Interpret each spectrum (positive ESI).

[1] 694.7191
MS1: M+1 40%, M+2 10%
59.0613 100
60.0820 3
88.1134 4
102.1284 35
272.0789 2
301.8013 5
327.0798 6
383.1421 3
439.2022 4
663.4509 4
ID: No confident match or formula. Elutes at 542 s. CE 40.

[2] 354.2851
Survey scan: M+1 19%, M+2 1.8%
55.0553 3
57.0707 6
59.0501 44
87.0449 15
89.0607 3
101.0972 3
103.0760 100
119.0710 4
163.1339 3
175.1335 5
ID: Likely formula C17H36O6 ([M+NH4]+, ion C17H40NO6+). Class: Organooxygen compounds. Elutes at 543 s. CE 40.
Fragment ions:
  57.0707: C4H9+
  59.0501: C3H7O+
  87.0449: C4H7O2+
  103.0760: C5H11O2+
  119.0710: C5H11O3+
  175.1335: C9H19O3+
Possible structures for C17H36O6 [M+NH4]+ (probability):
  CCCCOCCOCCOCOCCOCCOCCCC, p=38%
  not listed, p=62%

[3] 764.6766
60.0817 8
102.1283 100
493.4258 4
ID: The ion is C47H90NO6+. Class: Glycerolipids. Elutes at 543 s. CE 40.

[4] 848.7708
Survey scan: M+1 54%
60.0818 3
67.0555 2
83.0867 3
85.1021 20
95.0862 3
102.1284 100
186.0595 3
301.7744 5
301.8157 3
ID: The ion is C53H102NO6+. Class: Glycerolipids. Elutes at 545 s. CE 40.
Fragment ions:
  85.1021: C6H13+

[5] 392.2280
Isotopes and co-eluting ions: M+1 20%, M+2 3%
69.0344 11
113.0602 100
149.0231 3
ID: Likely formula C18H30O8 ([M+NH4]+, ion C18H34NO8+). Elutes at 546 s. CE 40.
Fragment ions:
  69.0344: C4H5O+
  113.0602: C6H9O2+
Possible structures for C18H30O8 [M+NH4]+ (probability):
  C=C(C)C(=O)OCCOCCOCCOCCOCCOC(=O)C(=C)C, p=53%
  not listed, p=47%

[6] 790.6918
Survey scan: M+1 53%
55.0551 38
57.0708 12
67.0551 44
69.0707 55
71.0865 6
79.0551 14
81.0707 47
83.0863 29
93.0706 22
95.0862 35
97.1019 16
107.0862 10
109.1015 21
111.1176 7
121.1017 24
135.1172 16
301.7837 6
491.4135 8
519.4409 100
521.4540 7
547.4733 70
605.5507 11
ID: Lipid: TG 46:3 (C49H88O6, [M+NH4]+). Elutes at 547 s. CE 40.
Fragment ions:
  55.0551: C4H7+
  57.0708: C4H9+
  67.0551: C5H7+
  69.0707: C5H9+
  71.0865: C5H11+
  79.0551: C6H7+
  81.0707: C6H9+
  83.0863: C6H11+
  93.0706: C7H9+
  95.0862: C7H11+
  97.1019: C7H13+
  107.0862: C8H11+
  109.1015: C8H13+
  111.1176: C8H15+
  121.1017: C9H13+
  135.1172: C10H15+
  491.4135: C31H55O4+

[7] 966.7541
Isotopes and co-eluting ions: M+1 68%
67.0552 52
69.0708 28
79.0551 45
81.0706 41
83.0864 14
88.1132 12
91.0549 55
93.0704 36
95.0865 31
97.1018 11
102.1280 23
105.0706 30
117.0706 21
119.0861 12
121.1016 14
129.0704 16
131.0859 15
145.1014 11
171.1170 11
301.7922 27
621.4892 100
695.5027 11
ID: The ion is C63H100NO6+. Class: Glycerolipids. Elutes at 547 s. CE 40.
Fragment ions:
  67.0552: C5H7+
  69.0708: C5H9+
  79.0551: C6H7+
  81.0706: C6H9+
  83.0864: C6H11+
  91.0549: C7H7+
  93.0704: C7H9+
  95.0865: C7H11+
  97.1018: C7H13+
  105.0706: C8H9+
  117.0706: C9H9+
  119.0861: C9H11+
  121.1016: C9H13+
  129.0704: C10H9+
  131.0859: C10H11+
  145.1014: C11H13+
  171.1170: C13H15+
  621.4892: C41H65O4+

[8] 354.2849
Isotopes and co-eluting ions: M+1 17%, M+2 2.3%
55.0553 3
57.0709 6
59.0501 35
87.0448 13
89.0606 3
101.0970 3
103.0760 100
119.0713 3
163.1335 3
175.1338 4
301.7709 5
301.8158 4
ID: Likely formula C17H36O6 ([M+NH4]+, ion C17H40NO6+). Class: Organooxygen compounds. Elutes at 548 s. CE 40.
Fragment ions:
  57.0709: C4H9+
  59.0501: C3H7O+
  87.0448: C4H7O2+
  103.0760: C5H11O2+
Possible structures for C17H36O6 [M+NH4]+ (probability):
  CCCCOCCOCCOCOCCOCCOCCCC, p=38%
  not listed, p=62%

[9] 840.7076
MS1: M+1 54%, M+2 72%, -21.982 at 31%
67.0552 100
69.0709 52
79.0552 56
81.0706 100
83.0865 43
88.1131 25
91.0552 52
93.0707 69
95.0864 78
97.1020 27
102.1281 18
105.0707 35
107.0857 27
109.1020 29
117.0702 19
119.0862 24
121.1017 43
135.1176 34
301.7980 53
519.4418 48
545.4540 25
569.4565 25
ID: The ion is C53H94NO6+. Class: Glycerolipids. Elutes at 548 s. CE 40.
Fragment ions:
  67.0552: C5H7+
  69.0709: C5H9+
  79.0552: C6H7+
  81.0706: C6H9+
  83.0865: C6H11+
  91.0552: C7H7+
  93.0707: C7H9+
  95.0864: C7H11+
  97.1020: C7H13+
  105.0707: C8H9+
  107.0857: C8H11+
  109.1020: C8H13+
  117.0702: C9H9+
  119.0862: C9H11+
  121.1017: C9H13+
  135.1176: C10H15+

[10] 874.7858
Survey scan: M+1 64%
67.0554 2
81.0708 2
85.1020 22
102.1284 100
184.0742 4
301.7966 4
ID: The ion is C55H104NO6+. Class: Glycerolipids. Elutes at 549 s. CE 40.
Fragment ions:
  85.1020: C6H13+

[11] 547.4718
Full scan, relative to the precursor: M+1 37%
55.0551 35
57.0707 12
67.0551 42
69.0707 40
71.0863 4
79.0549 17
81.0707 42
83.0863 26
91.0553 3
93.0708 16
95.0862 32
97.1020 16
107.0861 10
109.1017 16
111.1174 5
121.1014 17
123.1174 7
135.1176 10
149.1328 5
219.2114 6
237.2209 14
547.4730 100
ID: The ion is C35H63O4+. Class: Glycerolipids. Elutes at 551 s. CE 40.
Fragment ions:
  55.0551: C4H7+
  57.0707: C4H9+
  67.0551: C5H7+
  69.0707: C5H9+
  71.0863: C5H11+
  79.0549: C6H7+
  81.0707: C6H9+
  83.0863: C6H11+
  91.0553: C7H7+
  93.0708: C7H9+
  95.0862: C7H11+
  97.1020: C7H13+
  107.0861: C8H11+
  109.1017: C8H13+
  111.1174: C8H15+
  121.1014: C9H13+
  123.1174: C9H15+
  135.1176: C10H15+
  149.1328: C11H17+
  219.2114: C16H27+
  547.4730: precursor

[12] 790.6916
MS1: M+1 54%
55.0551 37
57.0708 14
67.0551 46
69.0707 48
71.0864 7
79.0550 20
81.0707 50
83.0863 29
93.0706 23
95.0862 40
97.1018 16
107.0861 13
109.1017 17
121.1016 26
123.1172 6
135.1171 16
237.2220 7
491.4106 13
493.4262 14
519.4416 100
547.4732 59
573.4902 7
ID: Lipid: TG 46:3 (C49H88O6, [M+NH4]+). Sum composition; the individual chains are not resolved. Elutes at 551 s. CE 40.
Fragment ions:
  55.0551: C4H7+
  57.0708: C4H9+
  67.0551: C5H7+
  69.0707: C5H9+
  71.0864: C5H11+
  79.0550: C6H7+
  81.0707: C6H9+
  83.0863: C6H11+
  93.0706: C7H9+
  95.0862: C7H11+
  97.1018: C7H13+
  107.0861: C8H11+
  109.1017: C8H13+
  121.1016: C9H13+
  123.1172: C9H15+
  135.1171: C10H15+
  237.2220: C16H29O+
  491.4106: C31H55O4+
  573.4902: C37H65O4+

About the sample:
Source: Homo sapiens
Acquired on: Thermo Q Exactive HF hybrid Orbitrap
Study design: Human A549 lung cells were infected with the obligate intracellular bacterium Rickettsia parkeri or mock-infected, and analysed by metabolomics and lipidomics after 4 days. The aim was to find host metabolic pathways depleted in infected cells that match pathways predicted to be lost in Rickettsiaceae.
Treatment: mock infection (DMEM only)
Material: A549 cells
Strain: A549
Time: 4 days
Title: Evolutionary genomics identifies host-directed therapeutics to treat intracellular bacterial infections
